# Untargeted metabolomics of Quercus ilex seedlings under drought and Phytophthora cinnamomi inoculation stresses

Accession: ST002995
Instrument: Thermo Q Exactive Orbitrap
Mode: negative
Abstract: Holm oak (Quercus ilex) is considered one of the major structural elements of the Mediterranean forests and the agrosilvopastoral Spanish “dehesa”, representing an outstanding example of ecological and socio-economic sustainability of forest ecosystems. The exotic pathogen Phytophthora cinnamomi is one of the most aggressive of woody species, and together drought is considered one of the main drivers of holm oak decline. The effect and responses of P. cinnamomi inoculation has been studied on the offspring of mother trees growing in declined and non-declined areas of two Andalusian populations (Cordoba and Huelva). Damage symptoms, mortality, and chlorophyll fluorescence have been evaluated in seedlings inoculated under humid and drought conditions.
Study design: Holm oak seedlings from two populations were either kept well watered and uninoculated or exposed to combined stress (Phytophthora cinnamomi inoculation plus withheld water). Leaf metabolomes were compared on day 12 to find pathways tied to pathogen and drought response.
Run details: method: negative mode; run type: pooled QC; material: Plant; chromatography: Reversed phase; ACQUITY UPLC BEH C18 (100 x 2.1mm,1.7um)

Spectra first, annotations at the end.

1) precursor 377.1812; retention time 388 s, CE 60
strong (>30%): 331.1767 [C16H27O7- (CH2O2 lost)] 161.0458 [C6H9O5-] 101.0244 [C4H5O3-] 71.0138 [C3H3O2-] 59.0139 [C2H3O2-]
medium (5-30%): 113.0244 [C5H5O3-] 97.0586 89.0240 [C3H5O3-] 85.0295 [C4H5O2-] 83.0140 [C4H3O2-] 73.0295 [C3H5O2-] 68.9957 63.9967 57.0345 [C3H5O-]
2) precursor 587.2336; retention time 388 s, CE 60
strong (>30%): 165.0558 [C9H9O3-] 150.0322 [C8H6O3-•] 149.0243 [C8H5O3-]
medium (5-30%): 195.0664 [C10H11O4-] 183.1027 [C10H15O3-] 164.0482 121.0295 [C7H5O2-]
weak (<5%): 353.8004 177.0559 163.0402 162.0319 161.0459 161.0247 [C9H5O3-] 146.0373 145.0297 123.0453 122.0374 95.0139 93.0344 87.0087 [C3H3O3-] 71.0139 68.9956
3) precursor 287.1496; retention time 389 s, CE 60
strong (>30%): 227.1290 [C12H19O4- (C2H4O2 lost)] 59.0139 [C2H3O2-]
medium (5-30%): 287.1501 [C14H23O6- (precursor)] 269.1396 [C14H21O5- (H2O lost)] 225.1496 [C13H21O3- (CH2O3 lost)] 209.1182 [C12H17O3- (C2H6O3 lost)]
weak (<5%): 251.1296 207.1391 165.1283 99.0453 68.9957 57.0348
4) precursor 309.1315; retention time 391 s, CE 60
strong (>30%): 249.1109 [C12H18NaO4- (C2H4O2 lost)] 189.0898 [C10H14NaO2-]
medium (5-30%): 309.1321 [C14H22NaO6- (precursor)] 291.1216 [C14H20NaO5- (H2O lost)] 273.1113 231.1003 [C12H16NaO3- (C2H6O3 lost)] 227.1291 [C12H19O4- (C2H3NaO2 lost)] 109.0658 [C7H9O-] 97.0656 [C6H9O-] 59.0139 [C2H3O2-]
weak (<5%): 247.1321 203.1079 167.1083 165.1296 104.9959 97.0602 95.0507 83.0116 82.0278
5) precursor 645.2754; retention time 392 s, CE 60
strong (>30%): 227.1290 [C12H19O4-] 195.0662 [C10H11O4-] 165.0557 [C9H9O3-] 150.0322 [C8H6O3-•] 149.0243 [C8H5O3-] 59.0139 [C2H3O2-]
medium (5-30%): 645.2723 [C30H45O15- (precursor)] 309.0993 287.1501 [C14H23O6-] 269.1405 225.1500 [C13H21O3-] 209.1178 [C12H17O3-] 180.0430 177.0559 [C10H9O3-] 164.0479 162.0329 145.0298 [C9H5O2-] 122.0376 121.0295 [C7H5O2-] 112.9858 87.0086 [C3H3O3-] 68.9957
6) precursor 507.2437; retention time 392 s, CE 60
strong (>30%): 227.1291 [C12H19O4-] 59.0139 [C2H3O2-]
medium (5-30%): 507.2451 [C23H39O12- (precursor)] 489.2346 [C23H37O11- (H2O lost)] 237.0980 [C9H17O7-] 225.1496 [C13H21O3-] 209.1180 [C12H17O3-] 112.9858 101.0245 [C4H5O3-] 85.0294 [C4H5O2-] 71.0138 [C3H3O2-] 68.9958
weak (<5%): 469.3790 456.1907 344.6798 344.0364 265.2675 207.1389 [C13H19O2-] 161.0464 113.0246 [C5H5O3-] 100.9332 73.0295
7) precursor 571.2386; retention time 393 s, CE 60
strong (>30%): 139.0401 [C7H7O3-] 124.0166 [C6H4O3-•] 123.0088 59.0139 [C2H3O2-]
medium (5-30%): 283.0830 [C13H15O7-] 227.1291 [C12H19O4-]
weak (<5%): 571.2406 [C27H39O13- (precursor)] 553.2275 269.1395 225.1496 [C13H21O3-] 209.1184 207.1406 161.0461 138.0320 125.0245 101.0245 95.0139 [C5H3O2-] 85.0294 83.0138 78.9590 73.0294 71.0137 [C3H3O2-]
8) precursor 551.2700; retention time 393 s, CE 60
strong (>30%): 505.2664 [C24H41O11- (CH2O2 lost)] 373.2224 [C19H33O7-] 161.0457 [C6H9O5-] 101.0245 [C4H5O3-] 89.0244 [C3H5O3-] 85.0296 [C4H5O2-] 73.0296 [C3H5O2-] 71.0138 [C3H3O2-] 68.9958 59.0139 [C2H3O2-]
medium (5-30%): 498.8450 351.9555 233.0676 [C9H13O7-] 149.0457 [C5H9O5-] 131.0358 [C5H7O4-] 125.0246 [C6H5O3-] 113.0247 [C5H5O3-] 112.9858 99.0088 [C4H3O3-] 97.0293 [C5H5O2-] 83.0137 [C4H3O2-] 57.0344 [C3H5O-]
9) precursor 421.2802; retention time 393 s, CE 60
strong (>30%): 259.1913 [C14H27O4-]
medium (5-30%): 375.2758 [C20H39O6- (CH2O2 lost)] 309.2436 [C19H33O3-] 259.2165 229.1809 [C13H25O3-] 215.1659 [C12H23O3-] 187.1342 [C10H19O3-] 109.0652 [C7H9O-] 97.0659 [C6H9O-] 57.0345 [C3H5O-]
weak (<5%): 127.0763 [C7H11O2-] 106.9171 105.9214 85.0657 [C5H9O-]
10) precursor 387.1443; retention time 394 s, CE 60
strong (>30%): 289.0717 [C15H13O6- (C6H10O lost)] 245.0820 [C14H13O4-] 123.0452 [C7H7O2-] 109.0295 [C6H5O2-]
medium (5-30%): 343.1193 [C19H19O6- (C2H4O lost)] 221.0814 [C12H13O4-] 205.0508 [C11H9O4-] 203.0714 [C12H11O3-] 161.0611 [C10H9O2-] 159.0452 [C10H7O2-] 151.0404 [C8H7O3-] 149.0246 [C8H5O3-] 137.0246 [C7H5O3-] 125.0243 [C6H5O3-] 122.0376 [C7H6O2-•] 121.0296 [C7H5O2-] 97.0296 [C5H5O2-] 95.0503 [C6H7O-] 93.0346 [C6H5O-] 83.0138 [C4H3O2-] 81.0346 [C5H5O-] 57.0344 [C3H5O-]
11) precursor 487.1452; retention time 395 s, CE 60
strong (>30%): 152.0115 [C7H4O4-•] 109.0295 [C6H5O2-] 108.0217 [C6H4O2-•]
medium (5-30%): 357.0827 [C15H17O10-] 315.0724 [C13H15O9-] 167.0350 [C8H7O4-] 153.0193 [C7H5O4-] 115.0400 [C5H7O3-] 68.9958
weak (<5%): 487.1448 [C21H27O13- (precursor)] 469.1362 153.0550 135.0087 123.0451 [C7H7O2-] 113.0606 [C6H9O2-] 112.9856 110.9757 85.0660 85.0294 81.0348 71.0137 59.0139
12) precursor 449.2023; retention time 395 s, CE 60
strong (>30%): 83.0503 [C5H7O-] 81.0346 [C5H5O-]
medium (5-30%): 345.9779 233.1029 [C10H17O6-] 227.9383 167.0343 [C8H7O4-] 137.0970 [C9H13O-] 127.0398 [C6H7O3-] 123.0455 [C7H7O2-] 101.0249 [C4H5O3-] 94.9787 71.0138 [C3H3O2-] 60.9969 59.0137 [C2H3O2-]
13) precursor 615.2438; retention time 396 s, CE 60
strong (>30%): 195.0661 [C10H11O4-] 165.0193 [C8H5O4-] 137.0245 [C7H5O3-]
medium (5-30%): 567.2217 537.2104 359.1503 [C20H23O6-] 225.0766 [C11H13O5-] 210.0532 [C10H10O5-•] 180.0429 [C9H8O4-•] 179.0349 [C9H7O4-] 136.0164 112.9855 109.0295 [C6H5O2-] 108.0218 68.9956 67.0190 [C4H3O-] 59.0138 [C2H3O2-]
weak (<5%): 371.1498 [C21H23O6-] 341.1019 287.1491 [C14H23O6-] 183.0664 [C9H11O4-] 151.0397 [C8H7O3-]
14) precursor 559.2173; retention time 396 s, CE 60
strong (>30%): 289.0733 287.1498 [C14H23O6-] 125.0249 [C6H5O3-] 59.0138 [C2H3O2-]
medium (5-30%): 271.0632 225.7650 161.0619 145.0294 [C9H5O2-] 137.0241 [C7H5O3-] 123.1627 123.0451 [C7H7O2-] 119.0513 68.9957 57.0345 [C3H5O-] 52.0215
15) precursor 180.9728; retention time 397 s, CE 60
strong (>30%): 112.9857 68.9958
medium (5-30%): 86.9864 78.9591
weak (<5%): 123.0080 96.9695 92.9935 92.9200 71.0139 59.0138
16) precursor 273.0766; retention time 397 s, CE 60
strong (>30%): 227.0714 [C14H11O3- (CH2O2 lost)] 143.0501 [C10H7O-]
medium (5-30%): 185.0607 [C12H9O2- (C3H4O3 lost)] 183.0817 [C13H11O- (C2H2O4 lost)] 182.0742 181.0666 [C13H9O- (C2H4O4 lost)] 117.0347 [C8H5O-]
weak (<5%): 245.9521 227.0944 159.0819 [C11H11O-] 157.0659 141.0710 119.0506 [C8H7O-] 115.0552 78.9589
17) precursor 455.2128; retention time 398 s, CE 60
strong (>30%): 263.1494 [C12H23O6-] 101.0243 [C4H5O3-] 73.0293 [C3H5O2-] 71.0136 [C3H3O2-] 59.0137 [C2H3O2-]
medium (5-30%): 218.2131 194.0956 [C11H14O3-•] 112.9852 83.0137 [C4H3O2-]
18) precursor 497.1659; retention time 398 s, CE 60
strong (>30%): 497.1667 [C23H29O12- (precursor)] 168.0064 [C7H4O5-•] 149.9958 125.0244 [C6H5O3-] 124.0165 [C6H4O3-•] 123.0088
medium (5-30%): 331.0667 313.0559 169.0143 [C7H5O5-] 151.0036 107.0138 97.0294 [C5H5O2-] 95.0139 [C5H3O2-] 83.0140 69.0346 [C4H5O-]
weak (<5%): 137.0247 109.0292 108.0218 81.0345 [C5H5O-] 79.0188 [C5H3O-] 78.9588 68.9953
19) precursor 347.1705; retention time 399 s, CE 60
strong (>30%): 71.0139 [C3H3O2-] 59.0139 [C2H3O2-]
medium (5-30%): 119.0350 [C4H7O4-] 113.0247 [C5H5O3-] 101.0244 [C4H5O3-] 89.0244 [C3H5O3-] 85.0295 [C4H5O2-]
weak (<5%): 273.2537 167.1080 95.0137 92.8941 83.0137 78.9590 73.0293 59.9132 57.0346 55.0189
20) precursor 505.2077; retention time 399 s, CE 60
strong (>30%): 343.1548 [C20H23O5-] 121.0295 [C7H5O2-]
medium (5-30%): 328.1313 [C19H20O5-•] 191.0712 [C11H11O3-] 161.0609 [C10H9O2-] 123.0453 [C7H7O2-] 122.0372 [C7H6O2-•] 109.0296 [C6H5O2-] 93.0346 [C6H5O-]
weak (<5%): 313.1079 299.1292 190.0640 165.0921 163.0405 159.0451 147.0451 136.0528 135.0453 112.9856 71.0139 68.9957 59.0138
21) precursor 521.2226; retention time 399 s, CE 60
strong (>30%): 293.0884 [C11H17O9-] 251.0771 [C9H15O8-] 89.0245 [C3H5O3-] 71.0138 [C3H3O2-] 59.0139 [C2H3O2-]
medium (5-30%): 521.2231 [C23H37O13- (precursor)] 503.2148 [C23H35O12- (H2O lost)] 461.2034 [C21H33O11- (C2H4O2 lost)] 287.1498 [C14H23O6-] 269.1390 [C14H21O5-] 233.0664 [C9H13O7-] 227.1287 [C12H19O4-] 154.9742 113.0245 [C5H5O3-] 112.9855 101.0245 [C4H5O3-] 85.0295 [C4H5O2-] 83.0140 [C4H3O2-] 73.0295 [C3H5O2-] 68.9957
weak (<5%): 443.1898 209.1174 [C12H17O3-]
22) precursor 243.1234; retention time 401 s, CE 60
strong (>30%): 243.1236 [C12H19O5- (precursor)] 183.1027 [C10H15O3- (C2H4O2 lost)] 181.1237 [C11H17O2- (CH2O3 lost)] 139.1129 [C9H15O-] 59.0139 [C2H3O2-]
medium (5-30%): 225.1134 [C12H17O4- (H2O lost)] 199.1340 [C11H19O3- (CO2 lost)] 174.9563 146.9612 118.9662 57.0346 [C3H5O-]
weak (<5%): 165.0922 163.1129 152.9044 148.9565 137.0969 99.0815 90.9712 78.9590 73.0295 [C3H5O2-] 71.0502 68.9957
23) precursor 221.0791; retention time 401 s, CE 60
strong (>30%): 221.0796 [C10H14NaO4- (precursor)] 203.0690 [C10H12NaO3- (H2O lost)] 135.0815 [C9H11O- (CH3NaO3 lost)]
medium (5-30%): 195.1005 81.0346 [C5H5O-]
weak (<5%): 209.0239 193.0847 175.0741 161.0579 153.0922 137.0973 133.0658 120.0581 119.0502 107.0496 94.0423 93.0347 80.0267
24) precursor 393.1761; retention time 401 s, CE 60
strong (>30%): 185.1183 [C10H17O3-] 59.0139 [C2H3O2-]
medium (5-30%): 113.0246 [C5H5O3-] 101.0246 [C4H5O3-] 85.0295 [C4H5O2-] 83.0137 [C4H3O2-] 73.0297 [C3H5O2-] 71.0138 [C3H3O2-] 69.0345 [C4H5O-]
weak (<5%): 275.0099 227.1283 [C12H19O4-] 212.9423 200.1819 131.0346 [C5H7O4-] 128.8547 94.9378 58.0856
25) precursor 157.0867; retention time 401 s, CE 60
strong (>30%): 157.0870 [C8H13O3- (precursor)] 111.0816 [C7H11O- (CH2O2 lost)]
medium (5-30%): 96.9695 78.9591
weak (<5%): 139.0765 [C8H11O2- (H2O lost)] 132.0518 126.8791 98.9244 92.8978 92.0632 89.0243 82.0352 72.9930 57.0345 52.9242

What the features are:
1 (377.1812): Composition C17H29O9-; not identified further. Likely class: Prenol lipids. Estimated probability 1.00.
2 (587.2336): Composition C27H39O14-; not identified further. Estimated probability 1.00.
3 (287.1496): Composition C14H23O6-; not identified further. Estimated probability 1.00.
4 (309.1315): C14H22NaO6-; most likely C14H24O6 as [M+Na-2H]-. No structure assigned. This ion alone may not settle the call. Estimated probability 0.92.
5 (645.2754): C30H45O15-; most likely C30H46O15 as [M-H]-. No structure assigned. Estimated probability 0.93.
6 (507.2437): Composition C23H39O12-; not identified further.
7 (571.2386): C27H39O13-; most likely C27H40O13 as [M-H]-. No structure assigned. Estimated probability 0.98.
8 (551.2700): Composition C25H43O13-; not identified further. Estimated probability 1.00.
9 (421.2802): Composition C21H41O8-; not identified further. Likely class: Prenol lipids.
10 (387.1443): C21H23O7-; most likely C21H24O7 as [M-H]-. No structure assigned. Likely class: Flavonoids.
11 (487.1452): C21H27O13-; most likely C21H28O13 as [M-H]-. No structure assigned.
12 (449.2023): Composition C20H33O11-; not identified further. Likely class: Carboxylic acids and derivatives. Estimated probability 0.93.
13 (615.2438): C32H39O12-; most likely C32H40O12 as [M-H]-. No structure assigned.
Candidates for C32H40O12 [M-H]-, with the chance of each: COc1cc(C(O)C(CO)Oc2c(OC)cc(C3Oc4c(OC)cc(CCCO)cc4C3CO)cc2OC)cc(OC)c1O (in silico) (0.14); not listed (0.86)
14 (559.2173): Composition C29H35O11-; not identified further. Estimated probability 0.98.
15 (180.9728): Not annotated.
16 (273.0766): Composition C15H13O5-; not identified further. Likely class: Stilbenes.
17 (455.2128): C19H35O12-; most likely C18H34O10 as [M+HCOO]-. No structure assigned. Likely class: Fatty Acyls.
Candidates for C18H34O10 [M+HCOO]-, with the chance of each: CCCCCCOC1OC(COC2OC(C)C(O)C(O)C2O)C(O)C(O)C1O (in silico) (0.07); CC(C)CCCOC1OC(COC2OC(C)C(O)C(O)C2O)C(O)C(O)C1O (in silico) (0.06); not listed (0.87)
18 (497.1659): C23H30O12, [M-H]-: cypellocarpin A or an isomer (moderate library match). CC(C)(O)C1CC=C(C(=O)OCC2OC(Oc3cc(C(=O)O)cc(O)c3O)C(O)C(O)C2O)CC1 Ambiguous: Eucalmaidin B (CC(C)(O)C1CC=C(C(=O)OCC2OC(Oc3c(O)cc(C(=O)O)cc3O)C(O)C(O)C2O)CC1) fits too. Class: Phenylpropanoids and polyketides > Tannins.
19 (347.1705): C16H27O8-; most likely C16H28O8 as [M-H]-. No structure assigned. Estimated probability 0.96.
20 (505.2077): C26H33O10-; most likely C26H34O10 as [M-H]-. No structure assigned. Likely class: Lignan glycosides. Estimated probability 0.96.
Candidates for C26H34O10 [M-H]-, with the chance of each: COc1cc(CC2COCC2Cc2ccc(OC3OC(CO)C(O)C(O)C3O)c(OC)c2)ccc1O (in silico) (0.13); not listed (0.87)
21 (521.2226): Composition C23H37O13-; not identified further. Estimated probability 0.93.
22 (243.1234): Composition C12H19O5-; not identified further. Estimated probability 1.00.
23 (221.0791): C10H14NaO4-; most likely C10H16O4 as [M+Na-2H]-. No structure assigned. This ion alone may not settle the call. Estimated probability 0.92.
24 (393.1761): Composition C17H29O10-; not identified further. Estimated probability 1.00.
25 (157.0867): Composition C8H13O3-; not identified further.
